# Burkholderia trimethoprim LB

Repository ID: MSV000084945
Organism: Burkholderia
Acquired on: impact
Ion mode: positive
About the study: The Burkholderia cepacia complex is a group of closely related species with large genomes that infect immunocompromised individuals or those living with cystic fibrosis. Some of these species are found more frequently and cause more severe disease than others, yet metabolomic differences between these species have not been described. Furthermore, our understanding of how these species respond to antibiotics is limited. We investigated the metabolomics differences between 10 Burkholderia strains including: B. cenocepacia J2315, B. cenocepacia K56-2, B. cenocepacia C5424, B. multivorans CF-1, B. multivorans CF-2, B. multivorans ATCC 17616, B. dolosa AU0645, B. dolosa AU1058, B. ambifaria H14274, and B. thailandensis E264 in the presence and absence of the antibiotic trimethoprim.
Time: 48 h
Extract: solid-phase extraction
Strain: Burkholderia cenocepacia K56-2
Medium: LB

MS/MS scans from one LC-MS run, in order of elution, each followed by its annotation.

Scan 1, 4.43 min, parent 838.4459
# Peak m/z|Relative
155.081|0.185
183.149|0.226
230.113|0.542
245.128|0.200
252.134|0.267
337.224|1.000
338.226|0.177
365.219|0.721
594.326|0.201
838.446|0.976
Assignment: Ion C41H60N9O10+, likely [M+H]+ of C41H59N9O10; structure open. Class: Peptidomimetics. Confidence 0.90.
Candidates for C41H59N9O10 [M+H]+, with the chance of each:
- 43% CCC(C)C(NC(=O)C1CCCN1C(=O)CNC(=O)C1CCCN1C(=O)C(Cc1ccccc1)NC(=O)C1CCCN1)C(=O)N1CCCC1C(=O)NC(CC(N)=O)C(=O)O
- 3% CC(C)CC(NC(=O)C1CCCN1C(=O)CNC(=O)C1CCCN1C(=O)C(Cc1ccccc1)NC(=O)C1CCCN1)C(=O)N1CCCC1C(=O)NC(CC(N)=O)C(=O)O (in silico)
- 54% something else
Peak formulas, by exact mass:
- 838.446 = C41H60N9O10+ (precursor)
- 252.134 = C12H18N3O3+
- 245.128 = C14H17N2O2+
- 183.149 = C10H19N2O+
- 155.081 = C7H11N2O2+

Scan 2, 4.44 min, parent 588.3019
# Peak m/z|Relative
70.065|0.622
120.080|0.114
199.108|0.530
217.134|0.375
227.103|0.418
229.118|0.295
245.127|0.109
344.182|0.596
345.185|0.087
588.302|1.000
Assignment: Ion C29H42N5O8+, likely [M+H]+ of C29H41N5O8; structure open. Confidence 0.92.
Candidates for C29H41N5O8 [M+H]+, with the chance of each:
- 17% CC(C)C(NC(=O)C(CCC(=O)O)NC(=O)C1CCCN1C(=O)C(Cc1ccccc1)NC(=O)C1CCCN1)C(=O)O (in silico)
- 5% CC(C)C(NC(=O)C(CCC(=O)O)NC(=O)C1CCCN1C(=O)C1CCCN1C(=O)C(N)Cc1ccccc1)C(=O)O (in silico)
- 78% something else
Peak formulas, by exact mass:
- 588.302 = C29H42N5O8+ (precursor)
- 344.182 = C15H26N3O6+
- 229.118 = C10H17N2O4+
- 227.103 = C10H15N2O4+
- 217.134 = C13H17N2O+
- 199.108 = C9H15N2O3+
- 120.080 = C8H10N+
- 70.065 = C4H8N+

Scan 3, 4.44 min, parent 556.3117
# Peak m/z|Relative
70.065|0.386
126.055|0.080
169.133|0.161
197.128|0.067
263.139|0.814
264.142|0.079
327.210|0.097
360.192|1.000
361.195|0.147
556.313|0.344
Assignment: Ion C29H42N5O6+, likely [M+H]+ of C29H41N5O6; structure open. Class: Polypeptides. Confidence 1.00.
Candidates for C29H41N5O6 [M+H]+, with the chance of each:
- 16% CC(C)C(NC(=O)C1CCCN1)C(=O)N1CCCC1C(=O)N1CCCC1C(=O)NC(Cc1ccccc1)C(=O)O (in silico)
- 5% CC(C)C(N)C(=O)N1CCCC1C(=O)N1CCCC1C(=O)N1CCCC1C(=O)NC(Cc1ccccc1)C(=O)O (in silico)
- 79% something else
Peak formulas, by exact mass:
- 556.313 = C29H42N5O6+ (precursor)
- 360.192 = C19H26N3O4+
- 327.210 = C25H27+
- 263.139 = C14H19N2O3+
- 197.128 = C10H17N2O2+
- 169.133 = C9H17N2O+
- 126.055 = C6H8NO2+
- 70.065 = C4H8N+

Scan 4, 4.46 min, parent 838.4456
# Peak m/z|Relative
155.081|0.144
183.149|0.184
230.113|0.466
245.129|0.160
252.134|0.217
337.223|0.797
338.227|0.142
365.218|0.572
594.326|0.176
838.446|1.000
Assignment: Ion C41H60N9O10+, likely [M+H]+ of C41H59N9O10; structure open. Class: Peptidomimetics. Confidence 0.90.
Candidates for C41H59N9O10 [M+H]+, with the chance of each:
- 43% CCC(C)C(NC(=O)C1CCCN1C(=O)CNC(=O)C1CCCN1C(=O)C(Cc1ccccc1)NC(=O)C1CCCN1)C(=O)N1CCCC1C(=O)NC(CC(N)=O)C(=O)O
- 3% CC(C)CC(NC(=O)C1CCCN1C(=O)CNC(=O)C1CCCN1C(=O)C(Cc1ccccc1)NC(=O)C1CCCN1)C(=O)N1CCCC1C(=O)NC(CC(N)=O)C(=O)O (in silico)
- 54% something else
Peak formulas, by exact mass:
- 838.446 = C41H60N9O10+ (precursor)
- 252.134 = C12H18N3O3+
- 245.129 = C14H17N2O2+
- 230.113 = C9H16N3O4+
- 183.149 = C10H19N2O+
- 155.081 = C7H11N2O2+

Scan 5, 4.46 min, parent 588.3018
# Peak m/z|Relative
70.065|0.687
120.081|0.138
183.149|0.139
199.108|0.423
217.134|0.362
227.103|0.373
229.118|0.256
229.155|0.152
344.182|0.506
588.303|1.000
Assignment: Ion C29H42N5O8+, likely [M+H]+ of C29H41N5O8; structure open. Class: Polypeptides. Confidence 0.91.
Candidates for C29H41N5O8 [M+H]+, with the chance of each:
- 17% CC(C)C(NC(=O)C(CCC(=O)O)NC(=O)C1CCCN1C(=O)C(Cc1ccccc1)NC(=O)C1CCCN1)C(=O)O (in silico)
- 5% CC(C)C(NC(=O)C(CCC(=O)O)NC(=O)C1CCCN1C(=O)C1CCCN1C(=O)C(N)Cc1ccccc1)C(=O)O (in silico)
- 78% something else
Peak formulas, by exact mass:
- 588.303 = C29H42N5O8+ (precursor)
- 344.182 = C15H26N3O6+
- 229.155 = C11H21N2O3+
- 229.118 = C10H17N2O4+
- 227.103 = C10H15N2O4+
- 217.134 = C13H17N2O+
- 199.108 = C9H15N2O3+
- 183.149 = C10H19N2O+
- 120.081 = C8H10N+
- 70.065 = C4H8N+

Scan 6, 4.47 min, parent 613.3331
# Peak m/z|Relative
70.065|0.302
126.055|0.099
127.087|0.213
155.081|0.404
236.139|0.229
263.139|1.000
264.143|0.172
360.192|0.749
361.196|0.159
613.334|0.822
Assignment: Ion C31H45N6O7+, likely [M+H]+ of C31H44N6O7; structure open. Class: Polypeptides. Confidence 0.92.
Candidates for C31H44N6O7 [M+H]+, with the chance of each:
- 21% CC(C)C(NC(=O)C1CCCN1C(=O)CN)C(=O)N1CCCC1C(=O)N1CCCC1C(=O)NC(Cc1ccccc1)C(=O)O (in silico)
- 79% something else
Peak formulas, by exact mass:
- 613.334 = C31H45N6O7+ (precursor)
- 360.192 = C19H26N3O4+
- 263.139 = C14H19N2O3+
- 236.139 = C12H18N3O2+
- 155.081 = C7H11N2O2+
- 127.087 = C6H11N2O+
- 126.055 = C6H8NO2+
- 70.065 = C4H8N+

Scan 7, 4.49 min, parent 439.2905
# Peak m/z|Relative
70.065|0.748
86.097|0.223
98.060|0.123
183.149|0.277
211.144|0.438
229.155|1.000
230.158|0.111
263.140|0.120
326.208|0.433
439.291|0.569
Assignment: Ion C22H39N4O5+, likely [M+H]+ of C22H38N4O5; structure open. Class: Polypeptides. Confidence 0.99.
Candidates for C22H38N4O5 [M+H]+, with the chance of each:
- 4% CC(C)CC(N)C(=O)N1CCCC1C(=O)N1CCCC1C(=O)NC(CC(C)C)C(=O)O
- 4% CCC(C)C(NC(=O)C1CCCN1C(=O)C1CCCN1C(=O)C(N)CC(C)C)C(=O)O (in silico)
- 3% CCC(C)C(N)C(=O)N1CCCC1C(=O)N1CCCC1C(=O)NC(C(=O)O)C(C)CC (in silico)
- 3% CCC(C)C(N)C(=O)N1CCCC1C(=O)N1CCCC1C(=O)NC(CC(C)C)C(=O)O (in silico)
- 86% something else
Peak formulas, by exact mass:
- 439.291 = C22H39N4O5+ (precursor)
- 326.208 = C16H28N3O4+
- 263.140 = C14H19N2O3+
- 229.155 = C11H21N2O3+
- 211.144 = C11H19N2O2+
- 183.149 = C10H19N2O+
- 98.060 = C5H8NO+
- 86.097 = C5H12N+
- 70.065 = C4H8N+

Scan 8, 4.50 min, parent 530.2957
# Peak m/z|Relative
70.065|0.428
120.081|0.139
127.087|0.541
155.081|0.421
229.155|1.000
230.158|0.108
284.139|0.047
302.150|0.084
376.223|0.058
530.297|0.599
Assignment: Ion C27H40N5O6+, likely [M+H]+ of C27H39N5O6; structure open. Class: Polypeptides. Confidence 1.00.
Candidates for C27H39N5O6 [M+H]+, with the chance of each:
- 49% CCC(C)C(NC(=O)C1CCCN1C(=O)C(Cc1ccccc1)NC(=O)C1CCCN1C(=O)CN)C(=O)O
- 21% CC(C)CC(NC(=O)C1CCCN1C(=O)C(Cc1ccccc1)NC(=O)C1CCCN1C(=O)CN)C(=O)O
- 30% something else
Peak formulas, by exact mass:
- 530.297 = C27H40N5O6+ (precursor)
- 376.223 = C20H30N3O4+
- 302.150 = C16H20N3O3+
- 284.139 = C16H18N3O2+
- 229.155 = C11H21N2O3+
- 155.081 = C7H11N2O2+
- 127.087 = C6H11N2O+
- 120.081 = C8H10N+
- 70.065 = C4H8N+

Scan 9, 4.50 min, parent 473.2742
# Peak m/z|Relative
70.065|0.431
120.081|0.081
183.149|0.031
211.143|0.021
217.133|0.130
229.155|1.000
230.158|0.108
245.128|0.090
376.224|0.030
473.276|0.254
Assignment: Ion C25H37N4O5+, likely [M+H]+ of C25H36N4O5; structure open. Class: Polypeptides. Confidence 0.94.
Candidates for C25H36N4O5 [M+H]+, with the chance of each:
- 16% CCC(C)C(NC(=O)C1CCCN1C(=O)C(Cc1ccccc1)NC(=O)C1CCCN1)C(=O)O (in silico)
- 5% CC(C)CC(NC(=O)C1CCCN1C(=O)C(Cc1ccccc1)NC(=O)C1CCCN1)C(=O)O (in silico)
- 79% something else
Peak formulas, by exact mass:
- 473.276 = C25H37N4O5+ (precursor)
- 245.128 = C14H17N2O2+
- 229.155 = C11H21N2O3+
- 217.133 = C13H17N2O+
- 120.081 = C8H10N+
- 70.065 = C4H8N+

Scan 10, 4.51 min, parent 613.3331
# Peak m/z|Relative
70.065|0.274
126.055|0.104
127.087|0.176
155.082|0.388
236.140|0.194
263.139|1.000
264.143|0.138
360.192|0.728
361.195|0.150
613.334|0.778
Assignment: Ion C31H45N6O7+, likely [M+H]+ of C31H44N6O7; structure open. Class: Polypeptides. Confidence 0.92.
Candidates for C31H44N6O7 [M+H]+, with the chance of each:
- 21% CC(C)C(NC(=O)C1CCCN1C(=O)CN)C(=O)N1CCCC1C(=O)N1CCCC1C(=O)NC(Cc1ccccc1)C(=O)O (in silico)
- 79% something else
Peak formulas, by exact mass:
- 613.334 = C31H45N6O7+ (precursor)
- 360.192 = C19H26N3O4+
- 263.139 = C14H19N2O3+
- 236.140 = C12H18N3O2+
- 155.082 = C7H11N2O2+
- 127.087 = C6H11N2O+
- 126.055 = C6H8NO2+
- 70.065 = C4H8N+

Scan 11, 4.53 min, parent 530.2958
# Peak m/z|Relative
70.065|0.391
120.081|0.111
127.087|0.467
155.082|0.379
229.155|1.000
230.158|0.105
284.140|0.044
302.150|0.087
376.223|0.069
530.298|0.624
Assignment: Ion C27H40N5O6+, likely [M+H]+ of C27H39N5O6; structure open. Confidence 1.00.
Candidates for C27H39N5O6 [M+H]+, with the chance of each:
- 49% CCC(C)C(NC(=O)C1CCCN1C(=O)C(Cc1ccccc1)NC(=O)C1CCCN1C(=O)CN)C(=O)O
- 21% CC(C)CC(NC(=O)C1CCCN1C(=O)C(Cc1ccccc1)NC(=O)C1CCCN1C(=O)CN)C(=O)O
- 30% something else
Peak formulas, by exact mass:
- 530.298 = C27H40N5O6+ (precursor)
- 376.223 = C20H30N3O4+
- 302.150 = C16H20N3O3+
- 284.140 = C16H18N3O2+
- 229.155 = C11H21N2O3+
- 155.082 = C7H11N2O2+
- 127.087 = C6H11N2O+
- 120.081 = C8H10N+
- 70.065 = C4H8N+

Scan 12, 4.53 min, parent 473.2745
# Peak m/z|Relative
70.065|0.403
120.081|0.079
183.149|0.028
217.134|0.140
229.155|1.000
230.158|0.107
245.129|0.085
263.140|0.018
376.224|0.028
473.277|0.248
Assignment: Ion formula C25H37N4O5+; adduct and structure open. Class: Polypeptides. Confidence 0.94.
Peak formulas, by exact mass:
- 473.277 = C25H37N4O5+ (precursor)
- 245.129 = C14H17N2O2+
- 229.155 = C11H21N2O3+
- 217.134 = C13H17N2O+
- 120.081 = C8H10N+
- 70.065 = C4H8N+

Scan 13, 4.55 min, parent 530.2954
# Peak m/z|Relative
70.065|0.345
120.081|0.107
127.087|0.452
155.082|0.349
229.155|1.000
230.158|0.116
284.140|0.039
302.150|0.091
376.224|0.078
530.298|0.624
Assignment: Ion C27H40N5O6+, likely [M+H]+ of C27H39N5O6; structure open. Class: Polypeptides. Confidence 1.00.
Candidates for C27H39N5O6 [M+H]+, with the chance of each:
- 49% CCC(C)C(NC(=O)C1CCCN1C(=O)C(Cc1ccccc1)NC(=O)C1CCCN1C(=O)CN)C(=O)O
- 21% CC(C)CC(NC(=O)C1CCCN1C(=O)C(Cc1ccccc1)NC(=O)C1CCCN1C(=O)CN)C(=O)O
- 30% something else
Peak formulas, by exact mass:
- 530.298 = C27H40N5O6+ (precursor)
- 376.224 = C20H30N3O4+
- 302.150 = C16H20N3O3+
- 229.155 = C11H21N2O3+
- 155.082 = C7H11N2O2+
- 127.087 = C6H11N2O+
- 120.081 = C8H10N+
- 70.065 = C4H8N+

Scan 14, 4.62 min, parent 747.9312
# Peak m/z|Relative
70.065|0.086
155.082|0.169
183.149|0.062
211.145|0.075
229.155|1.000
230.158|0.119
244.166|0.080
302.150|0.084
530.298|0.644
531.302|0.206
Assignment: No annotation.

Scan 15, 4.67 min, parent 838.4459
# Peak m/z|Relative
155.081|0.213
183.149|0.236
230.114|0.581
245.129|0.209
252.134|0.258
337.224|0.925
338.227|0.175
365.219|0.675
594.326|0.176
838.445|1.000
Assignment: Ion C41H60N9O10+, likely [M+H]+ of C41H59N9O10; structure open. Class: Peptidomimetics. Confidence 0.90.
Candidates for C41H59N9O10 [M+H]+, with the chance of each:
- 43% CCC(C)C(NC(=O)C1CCCN1C(=O)CNC(=O)C1CCCN1C(=O)C(Cc1ccccc1)NC(=O)C1CCCN1)C(=O)N1CCCC1C(=O)NC(CC(N)=O)C(=O)O
- 3% CC(C)CC(NC(=O)C1CCCN1C(=O)CNC(=O)C1CCCN1C(=O)C(Cc1ccccc1)NC(=O)C1CCCN1)C(=O)N1CCCC1C(=O)NC(CC(N)=O)C(=O)O (in silico)
- 54% something else
Peak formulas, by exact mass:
- 838.445 = C41H60N9O10+ (precursor)
- 252.134 = C12H18N3O3+
- 245.129 = C14H17N2O2+
- 183.149 = C10H19N2O+
- 155.081 = C7H11N2O2+

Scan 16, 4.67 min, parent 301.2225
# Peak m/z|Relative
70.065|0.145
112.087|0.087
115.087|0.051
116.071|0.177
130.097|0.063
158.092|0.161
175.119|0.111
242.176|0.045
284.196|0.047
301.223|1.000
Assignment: [M+H]+ of C14H28N4O3; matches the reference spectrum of CCCCCCCC(=O)NC(CCCN=C(N)N)C(=O)O. No standard was run, so an isomer is possible.
Peak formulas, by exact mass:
- 301.223 = C14H29N4O3+ (precursor)
- 284.196 = C14H26N3O3+ (loss of NH3)
- 242.176 = C13H24NO3+ (piece *CCCC(NC(=O)CCCCCCC)C(=O)O)
- 175.119 = C6H15N4O2+ (piece *NC(CCCN=C(N)N)C(=O)O)
- 158.092 = C6H12N3O2+ (piece *C(CCCN=C(N)N)C(=O)O)
- 130.097 = C5H12N3O+
- 116.071 = C5H10NO2+
- 115.087 = C5H11N2O+
- 112.087 = C5H10N3+
- 70.065 = C4H8N+

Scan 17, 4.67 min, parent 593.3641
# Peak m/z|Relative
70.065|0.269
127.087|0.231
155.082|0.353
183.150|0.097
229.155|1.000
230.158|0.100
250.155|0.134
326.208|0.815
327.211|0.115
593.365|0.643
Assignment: Ion C29H49N6O7+, likely [M+H]+ of C29H48N6O7; structure open. Class: Polypeptides. Confidence 0.98.
Peak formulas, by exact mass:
- 593.365 = C29H49N6O7+ (precursor)
- 326.208 = C16H28N3O4+
- 250.155 = C13H20N3O2+
- 229.155 = C11H21N2O3+
- 183.150 = C10H19N2O+
- 155.082 = C7H11N2O2+
- 127.087 = C6H11N2O+
- 70.065 = C4H8N+

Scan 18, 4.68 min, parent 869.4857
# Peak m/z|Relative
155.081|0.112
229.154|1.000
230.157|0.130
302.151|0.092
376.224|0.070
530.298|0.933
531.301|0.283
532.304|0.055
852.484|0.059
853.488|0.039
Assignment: No confident match or formula.

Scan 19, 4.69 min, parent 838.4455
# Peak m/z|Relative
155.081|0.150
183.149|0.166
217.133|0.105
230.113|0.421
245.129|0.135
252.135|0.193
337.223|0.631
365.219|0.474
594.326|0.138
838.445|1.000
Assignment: Ion C41H60N9O10+, likely [M+H]+ of C41H59N9O10; structure open. Class: Peptidomimetics. Confidence 0.90.
Candidates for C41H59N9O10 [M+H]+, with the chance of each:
- 43% CCC(C)C(NC(=O)C1CCCN1C(=O)CNC(=O)C1CCCN1C(=O)C(Cc1ccccc1)NC(=O)C1CCCN1)C(=O)N1CCCC1C(=O)NC(CC(N)=O)C(=O)O
- 3% CC(C)CC(NC(=O)C1CCCN1C(=O)CNC(=O)C1CCCN1C(=O)C(Cc1ccccc1)NC(=O)C1CCCN1)C(=O)N1CCCC1C(=O)NC(CC(N)=O)C(=O)O (in silico)
- 54% something else
Peak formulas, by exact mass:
- 838.445 = C41H60N9O10+ (precursor)
- 252.135 = C12H18N3O3+
- 245.129 = C14H17N2O2+
- 230.113 = C9H16N3O4+
- 217.133 = C13H17N2O+
- 183.149 = C10H19N2O+
- 155.081 = C7H11N2O2+

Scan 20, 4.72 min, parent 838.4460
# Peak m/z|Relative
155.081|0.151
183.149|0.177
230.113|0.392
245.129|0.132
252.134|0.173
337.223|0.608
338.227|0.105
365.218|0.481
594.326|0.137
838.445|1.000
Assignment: Ion C41H60N9O10+, likely [M+H]+ of C41H59N9O10; structure open. Class: Peptidomimetics. Confidence 0.90.
Candidates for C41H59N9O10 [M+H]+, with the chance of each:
- 43% CCC(C)C(NC(=O)C1CCCN1C(=O)CNC(=O)C1CCCN1C(=O)C(Cc1ccccc1)NC(=O)C1CCCN1)C(=O)N1CCCC1C(=O)NC(CC(N)=O)C(=O)O
- 3% CC(C)CC(NC(=O)C1CCCN1C(=O)CNC(=O)C1CCCN1C(=O)C(Cc1ccccc1)NC(=O)C1CCCN1)C(=O)N1CCCC1C(=O)NC(CC(N)=O)C(=O)O (in silico)
- 54% something else
Peak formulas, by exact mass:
- 838.445 = C41H60N9O10+ (precursor)
- 252.134 = C12H18N3O3+
- 245.129 = C14H17N2O2+
- 183.149 = C10H19N2O+
- 155.081 = C7H11N2O2+

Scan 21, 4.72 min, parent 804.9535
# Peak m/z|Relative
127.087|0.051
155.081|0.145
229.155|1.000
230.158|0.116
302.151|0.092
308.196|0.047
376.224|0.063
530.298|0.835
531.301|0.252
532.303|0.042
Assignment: No confident match or formula.

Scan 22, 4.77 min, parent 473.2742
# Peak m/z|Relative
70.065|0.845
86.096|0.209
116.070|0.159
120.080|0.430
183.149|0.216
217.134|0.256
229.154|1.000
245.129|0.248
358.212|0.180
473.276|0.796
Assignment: Ion C25H37N4O5+, likely [M+H]+ of C25H36N4O5; structure open. Class: Polypeptides. Confidence 0.92.
Candidates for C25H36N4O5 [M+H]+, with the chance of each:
- 16% CCC(C)C(NC(=O)C1CCCN1C(=O)C(Cc1ccccc1)NC(=O)C1CCCN1)C(=O)O (in silico)
- 5% CC(C)CC(NC(=O)C1CCCN1C(=O)C(Cc1ccccc1)NC(=O)C1CCCN1)C(=O)O (in silico)
- 79% something else
Peak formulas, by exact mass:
- 473.276 = C25H37N4O5+ (precursor)
- 358.212 = C20H28N3O3+
- 245.129 = C14H17N2O2+
- 229.154 = C11H21N2O3+
- 217.134 = C13H17N2O+
- 183.149 = C10H19N2O+
- 120.080 = C8H10N+
- 116.070 = C5H10NO2+
- 86.096 = C5H12N+
- 70.065 = C4H8N+

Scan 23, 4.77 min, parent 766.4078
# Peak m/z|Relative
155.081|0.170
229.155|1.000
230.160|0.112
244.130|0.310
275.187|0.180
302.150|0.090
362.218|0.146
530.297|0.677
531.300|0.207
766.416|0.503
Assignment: Unknown.

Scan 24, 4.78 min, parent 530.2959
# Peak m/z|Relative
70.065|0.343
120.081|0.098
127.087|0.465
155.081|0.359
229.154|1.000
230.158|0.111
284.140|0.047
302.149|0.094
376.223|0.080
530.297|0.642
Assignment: Ion C27H40N5O6+, likely [M+H]+ of C27H39N5O6; structure open. Class: Polypeptides. Confidence 1.00.
Candidates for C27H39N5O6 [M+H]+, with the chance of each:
- 49% CCC(C)C(NC(=O)C1CCCN1C(=O)C(Cc1ccccc1)NC(=O)C1CCCN1C(=O)CN)C(=O)O
- 21% CC(C)CC(NC(=O)C1CCCN1C(=O)C(Cc1ccccc1)NC(=O)C1CCCN1C(=O)CN)C(=O)O
- 30% something else
Peak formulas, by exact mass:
- 530.297 = C27H40N5O6+ (precursor)
- 376.223 = C20H30N3O4+
- 302.149 = C16H20N3O3+
- 284.140 = C16H18N3O2+
- 229.154 = C11H21N2O3+
- 155.081 = C7H11N2O2+
- 127.087 = C6H11N2O+
- 120.081 = C8H10N+
- 70.065 = C4H8N+

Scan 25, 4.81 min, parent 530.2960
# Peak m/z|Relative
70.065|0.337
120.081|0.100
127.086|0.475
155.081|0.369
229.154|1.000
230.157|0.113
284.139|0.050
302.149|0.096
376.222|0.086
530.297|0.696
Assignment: Ion C27H40N5O6+, likely [M+H]+ of C27H39N5O6; structure open. Class: Polypeptides. Confidence 1.00.
Candidates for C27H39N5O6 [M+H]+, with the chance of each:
- 49% CCC(C)C(NC(=O)C1CCCN1C(=O)C(Cc1ccccc1)NC(=O)C1CCCN1C(=O)CN)C(=O)O
- 21% CC(C)CC(NC(=O)C1CCCN1C(=O)C(Cc1ccccc1)NC(=O)C1CCCN1C(=O)CN)C(=O)O
- 30% something else
Peak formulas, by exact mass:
- 530.297 = C27H40N5O6+ (precursor)
- 376.222 = C20H30N3O4+
- 302.149 = C16H20N3O3+
- 284.139 = C16H18N3O2+
- 229.154 = C11H21N2O3+
- 155.081 = C7H11N2O2+
- 127.086 = C6H11N2O+
- 120.081 = C8H10N+
- 70.065 = C4H8N+

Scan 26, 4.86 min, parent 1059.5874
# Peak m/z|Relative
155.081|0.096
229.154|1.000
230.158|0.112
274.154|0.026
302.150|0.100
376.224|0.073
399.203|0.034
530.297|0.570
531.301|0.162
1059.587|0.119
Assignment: Ion formula C54H79N10O12+; adduct and structure open. Class: Polypeptides. Confidence 0.98.
Peak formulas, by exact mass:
- 1059.587 = C54H79N10O12+ (precursor)
- 302.150 = C16H20N3O3+
- 229.154 = C11H21N2O3+
- 155.081 = C7H11N2O2+

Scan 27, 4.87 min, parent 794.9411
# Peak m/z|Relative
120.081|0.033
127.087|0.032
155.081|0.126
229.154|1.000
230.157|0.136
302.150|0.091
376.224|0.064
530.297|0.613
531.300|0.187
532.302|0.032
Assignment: Unknown.

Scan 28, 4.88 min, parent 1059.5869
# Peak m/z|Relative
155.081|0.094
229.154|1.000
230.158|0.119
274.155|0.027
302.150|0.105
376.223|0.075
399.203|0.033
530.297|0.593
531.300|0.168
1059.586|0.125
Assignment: Ion formula C54H79N10O12+; adduct and structure open. Class: Polypeptides. Confidence 0.98.
Peak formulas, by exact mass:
- 1059.586 = C54H79N10O12+ (precursor)
- 302.150 = C16H20N3O3+
- 229.154 = C11H21N2O3+
- 155.081 = C7H11N2O2+

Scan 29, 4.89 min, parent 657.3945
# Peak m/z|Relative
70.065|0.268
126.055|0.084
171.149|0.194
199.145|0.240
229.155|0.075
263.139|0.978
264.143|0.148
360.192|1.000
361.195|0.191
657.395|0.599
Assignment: Ion C34H53N6O7+, likely [M+H]+ of C34H52N6O7; structure open. Confidence 0.97.
Candidates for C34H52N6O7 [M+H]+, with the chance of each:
- 52% CC(C)C(N)C(=O)NC(C(=O)NC(C(=O)N1CCCC1C(=O)N1CCCC1C(=O)NC(Cc1ccccc1)C(=O)O)C(C)C)C(C)C
- 48% something else
Peak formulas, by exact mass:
- 657.395 = C34H53N6O7+ (precursor)
- 360.192 = C19H26N3O4+
- 263.139 = C14H19N2O3+
- 229.155 = C11H21N2O3+
- 199.145 = C10H19N2O2+
- 171.149 = C9H19N2O+
- 126.055 = C6H8NO2+
- 70.065 = C4H8N+

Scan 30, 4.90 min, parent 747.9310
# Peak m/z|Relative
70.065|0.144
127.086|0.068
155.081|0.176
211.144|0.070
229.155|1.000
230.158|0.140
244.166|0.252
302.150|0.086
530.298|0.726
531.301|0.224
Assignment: Unknown.

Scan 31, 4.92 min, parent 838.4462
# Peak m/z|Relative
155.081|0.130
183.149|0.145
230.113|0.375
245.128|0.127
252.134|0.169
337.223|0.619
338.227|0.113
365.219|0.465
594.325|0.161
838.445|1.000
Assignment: Ion C41H60N9O10+, likely [M+H]+ of C41H59N9O10; structure open. Confidence 0.90.
Candidates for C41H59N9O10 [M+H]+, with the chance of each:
- 43% CCC(C)C(NC(=O)C1CCCN1C(=O)CNC(=O)C1CCCN1C(=O)C(Cc1ccccc1)NC(=O)C1CCCN1)C(=O)N1CCCC1C(=O)NC(CC(N)=O)C(=O)O
- 3% CC(C)CC(NC(=O)C1CCCN1C(=O)CNC(=O)C1CCCN1C(=O)C(Cc1ccccc1)NC(=O)C1CCCN1)C(=O)N1CCCC1C(=O)NC(CC(N)=O)C(=O)O (in silico)
- 54% something else
Peak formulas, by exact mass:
- 838.445 = C41H60N9O10+ (precursor)
- 252.134 = C12H18N3O3+
- 245.128 = C14H17N2O2+
- 230.113 = C9H16N3O4+
- 183.149 = C10H19N2O+
- 155.081 = C7H11N2O2+

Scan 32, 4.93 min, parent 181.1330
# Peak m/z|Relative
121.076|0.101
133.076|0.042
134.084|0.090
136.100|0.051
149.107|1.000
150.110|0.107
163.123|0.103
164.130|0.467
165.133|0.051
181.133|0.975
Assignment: Ion C10H17N2O+, likely [M+H]+ of C10H16N2O; structure open. Confidence 0.91.
Candidates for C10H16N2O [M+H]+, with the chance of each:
- 36% 1-oxido-2,5-di(propan-2-yl)pyrazin-1-ium, CC(C)c1c[n+]([O-])c(C(C)C)cn1
- 64% something else
Peak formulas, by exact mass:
- 181.133 = C10H17N2O+ (precursor)
- 164.130 = C10H16N2+•
- 163.123 = C10H15N2+ (loss of H2O)
- 149.107 = C9H13N2+ (loss of CH4O)
- 133.076 = C8H9N2+ (loss of C2H8O)
- 121.076 = C7H9N2+ (loss of C3H8O)

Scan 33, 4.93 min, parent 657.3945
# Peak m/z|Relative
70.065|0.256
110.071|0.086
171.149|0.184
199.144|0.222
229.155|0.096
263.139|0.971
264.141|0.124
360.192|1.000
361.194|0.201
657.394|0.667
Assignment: Ion C34H53N6O7+, likely [M+H]+ of C34H52N6O7; structure open. Class: Polypeptides. Confidence 0.97.
Candidates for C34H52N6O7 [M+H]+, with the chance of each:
- 52% CC(C)C(N)C(=O)NC(C(=O)NC(C(=O)N1CCCC1C(=O)N1CCCC1C(=O)NC(Cc1ccccc1)C(=O)O)C(C)C)C(C)C
- 48% something else
Peak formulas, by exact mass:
- 657.394 = C34H53N6O7+ (precursor)
- 360.192 = C19H26N3O4+
- 263.139 = C14H19N2O3+
- 229.155 = C11H21N2O3+
- 199.144 = C10H19N2O2+
- 171.149 = C9H19N2O+
- 110.071 = C5H8N3+
- 70.065 = C4H8N+

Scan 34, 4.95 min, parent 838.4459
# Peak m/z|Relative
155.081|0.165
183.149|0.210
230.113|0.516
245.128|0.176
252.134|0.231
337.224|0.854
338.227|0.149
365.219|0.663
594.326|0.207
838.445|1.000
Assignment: Ion C41H60N9O10+, likely [M+H]+ of C41H59N9O10; structure open. Confidence 0.90.
Candidates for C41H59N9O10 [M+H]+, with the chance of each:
- 43% CCC(C)C(NC(=O)C1CCCN1C(=O)CNC(=O)C1CCCN1C(=O)C(Cc1ccccc1)NC(=O)C1CCCN1)C(=O)N1CCCC1C(=O)NC(CC(N)=O)C(=O)O
- 3% CC(C)CC(NC(=O)C1CCCN1C(=O)CNC(=O)C1CCCN1C(=O)C(Cc1ccccc1)NC(=O)C1CCCN1)C(=O)N1CCCC1C(=O)NC(CC(N)=O)C(=O)O (in silico)
- 54% something else
Peak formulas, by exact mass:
- 838.445 = C41H60N9O10+ (precursor)
- 252.134 = C12H18N3O3+
- 245.128 = C14H17N2O2+
- 183.149 = C10H19N2O+
- 155.081 = C7H11N2O2+

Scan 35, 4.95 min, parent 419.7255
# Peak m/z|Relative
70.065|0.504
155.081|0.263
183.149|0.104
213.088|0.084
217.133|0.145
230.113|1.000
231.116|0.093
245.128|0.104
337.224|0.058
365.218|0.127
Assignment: No confident match or formula.

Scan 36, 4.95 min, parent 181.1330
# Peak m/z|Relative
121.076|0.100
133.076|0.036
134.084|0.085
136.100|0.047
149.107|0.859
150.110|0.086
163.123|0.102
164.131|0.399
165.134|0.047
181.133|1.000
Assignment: Ion C10H17N2O+, likely [M+H]+ of C10H16N2O; structure open. Confidence 0.91.
Candidates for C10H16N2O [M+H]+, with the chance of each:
- 36% 1-oxido-2,5-di(propan-2-yl)pyrazin-1-ium, CC(C)c1c[n+]([O-])c(C(C)C)cn1
- 64% something else
Peak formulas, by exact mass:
- 181.133 = C10H17N2O+ (precursor)
- 164.131 = C10H16N2+•
- 163.123 = C10H15N2+ (loss of H2O)
- 149.107 = C9H13N2+ (loss of CH4O)
- 133.076 = C8H9N2+ (loss of C2H8O)
- 121.076 = C7H9N2+ (loss of C3H8O)

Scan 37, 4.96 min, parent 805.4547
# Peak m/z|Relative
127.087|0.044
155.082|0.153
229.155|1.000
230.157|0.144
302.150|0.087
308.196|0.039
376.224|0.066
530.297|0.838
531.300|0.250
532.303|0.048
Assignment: Not annotated.

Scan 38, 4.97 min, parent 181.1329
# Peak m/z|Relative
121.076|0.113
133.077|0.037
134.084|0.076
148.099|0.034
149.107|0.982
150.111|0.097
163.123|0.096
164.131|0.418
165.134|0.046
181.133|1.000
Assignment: Ion C10H17N2O+, likely [M+H]+ of C10H16N2O; structure open. Confidence 0.91.
Candidates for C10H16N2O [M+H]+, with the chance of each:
- 36% 1-oxido-2,5-di(propan-2-yl)pyrazin-1-ium, CC(C)c1c[n+]([O-])c(C(C)C)cn1
- 64% something else
Peak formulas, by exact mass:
- 181.133 = C10H17N2O+ (precursor)
- 164.131 = C10H16N2+•
- 163.123 = C10H15N2+ (loss of H2O)
- 149.107 = C9H13N2+ (loss of CH4O)
- 121.076 = C7H9N2+ (loss of C3H8O)
